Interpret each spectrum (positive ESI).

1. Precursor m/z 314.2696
100.1121	144 [C6H14N+]
105.0331	147 [C7H5O+]
114.1283	341 [C7H16N+]
149.0595	273
167.0190	74
182.1544	999 [C11H20NO+]
183.1540	120
200.1639	486 [C11H22NO2+]
201.1728	52
224.1988	66
ID: Ion formula C18H36NO3+; adduct and structure open. Elutes at 313 s.

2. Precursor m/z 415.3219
107.0851	97 [C8H11+]
109.1014	138 [C8H13+]
121.1012	131 [C9H13+]
133.0642	215 [C9H9O+]
145.1019	128 [C11H13+]
159.1173	145 [C12H15+]
161.1324	117 [C12H17+]
175.1126	174 [C12H15O+]
397.3131	159
415.3211	999 [C27H43O3+ (precursor)]
ID: Ion formula C27H43O3+; adduct and structure open. Class: Steroids and steroid derivatives. Elutes at 414 s.
Chance of each structure for C27H42O3 [M+H]+: 0.30 3beta-hydroxycholest-5-en-7-one-26-al, CC(C=O)CCCC(C)C1CCC2C3C(=O)C=C4CC(O)CCC4(C)C3CCC12C; 0.13 CC(C)CC(=O)CC(C)C1CCC2C3=CC(=O)C4CC(O)CCC4(C)C3CCC21C; 0.06 CC(C=CCC(C)(C)O)C1CCC2C3C(=O)C=C4CC(O)CCC4(C)C3CCC12C; 0.04 C=C(C)C(O)CCC(C)C1CCC2C3C(=O)C=C4CC(O)CCC4(C)C3CCC12C; 0.47 other

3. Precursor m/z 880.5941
188.0920	42 [C8H14NO4+]
220.0370	56 [C7H11NO5P+]
239.2372	44 [C16H31O+]
304.0768	38
305.9823	47
577.5217	999 [C37H69O4+]
578.5248	428
579.5273	117
797.5634	41
880.5886	44 [C45H87NO13P+ (precursor)]
ID: C45H87NO13P+; most likely C45H86NO13P as [M+H]+. No structure assigned. Class: Glycerophospholipids. Elutes at 576 s.
Chance of each structure for C45H86NO13P [M+H]+: 0.30 CCCCCCCCC=CCCCCCCCC(=O)OC(COC(=O)CCCCCCCCCCCCCCC)COP(=O)(O)OCCNCC1(O)OCC(O)C(O)C1O; 0.03 CCCCCCCCC=CCCCCCCCC(=O)OCC(COP(=O)(O)OCCNCC1(O)OCC(O)C(O)C1O)OC(=O)CCCCCCCCCCCCCCC (in silico); 0.67 other

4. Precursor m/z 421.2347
146.9819	427 [C2H5NaO4P+]
203.0428	108
221.0560	245
321.1446	693 [C12H27NaO6P+]
322.1478	117
337.1990	67
355.2173	57
419.1860	304
421.2336	999 [C18H39NaO7P+ (precursor)]
ID: C18H39NaO7P+; most likely C18H39O7P as [M+Na]+. No structure assigned. Class: Organic phosphoric acids and derivatives. Elutes at 439 s.
Chance of each structure for C18H39O7P [M+Na]+: 0.17 Tri(butoxyethyl)phosphate, CCCCOCCOP(=O)(OCCOCCCC)OCCOCCCC; 0.83 other

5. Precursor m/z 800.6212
123.1151	45
146.9805	38
184.0736	847 [C5H15NO4P+]
263.2379	48 [C18H31O+]
306.2828	61
577.4504	43
659.6010	999 [C43H79O4+]
660.6035	625 [C39H83NO4P+]
661.6077	153
786.6116	103
ID: Ion formula C45H87NO8P+; adduct and structure open. Class: Glycerophospholipids. Elutes at 572 s.

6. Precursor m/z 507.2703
176.9929	413 [C3H7NaO5P+]
195.0021	856 [C3H9NaO6P+]
269.0377	146
313.2746	999 [C19H37O3+]
314.2794	176
364.9697	103
415.2231	162
433.2338	144
489.2548	108
507.2704	980 [C22H45NaO9P+ (precursor)]
ID: [M+Na]+ of LPG 16:0, C22H45O9P. Elutes at 430 s.

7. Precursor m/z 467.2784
95.0854	81 [C7H11+]
98.9838	166 [H4O4P+]
136.9993	45 [C3H6O4P+]
155.0110	999 [C3H8O5P+]
239.2375	66 [C16H31O+]
313.2737	912 [C19H37O3+]
314.2789	163
449.2600	59
ID: Ion formula C22H44O8P+; adduct and structure open. Class: Glycerophospholipids. Elutes at 430 s.

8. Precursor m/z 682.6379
262.2530	605 [C18H32N+]
263.2423	161
280.2647	648 [C18H34NO+]
298.2744	346 [C18H36NO2+]
384.3855	129 [C24H50NO2+]
646.6187	210
664.6273	999 [C42H82NO4+]
665.6285	478
666.6318	135
682.6390	211 [C42H84NO5+ (precursor)]
ID: C42H84NO5+; most likely C42H83NO5 as [M+H]+. No structure assigned. Class: Sphingolipids. Elutes at 560 s.

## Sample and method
Source given for the study: food metagenome
Acquired on: maXis
Material: food
Method: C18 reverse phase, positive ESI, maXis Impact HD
Data set: GFOP - Food - Plate1-26;28
